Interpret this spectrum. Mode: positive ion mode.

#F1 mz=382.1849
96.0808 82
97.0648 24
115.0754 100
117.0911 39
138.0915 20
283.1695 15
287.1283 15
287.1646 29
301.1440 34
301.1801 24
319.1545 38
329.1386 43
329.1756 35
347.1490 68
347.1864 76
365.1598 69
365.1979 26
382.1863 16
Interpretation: Ion formula C19H28NO7+; adduct and structure open. (p = 0.95). Observed at 4.4 min.
Peak formulas, by exact mass: 382.1863 C19H28NO7+ (precursor); 365.1598 C19H25O7+ (NH3 lost); 347.1490 C19H23O6+ (H2O + NH3 lost); 329.1386 C19H21O5+ (2 H2O + NH3 lost); 319.1545 C18H23O5+ (CH5NO2 lost); 301.1440 C18H21O4+ (CH7NO3 lost); 287.1646 C18H23O3+ (CH5NO4 lost); 287.1283 C17H19O4+ (C2H9NO3 lost); 117.0911 C6H13O2+; 115.0754 C6H11O2+; 97.0648 C6H9O+

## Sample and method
Source given for the study: environmental samples
MS platform: Q Exactive
Study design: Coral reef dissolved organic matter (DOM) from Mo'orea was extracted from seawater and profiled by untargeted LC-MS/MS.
Method: Q Exactive LC-MS/MS, PPL extract
Material: seawater DOM (PPL extract)
Setting: coral reef, Mo'orea
Study: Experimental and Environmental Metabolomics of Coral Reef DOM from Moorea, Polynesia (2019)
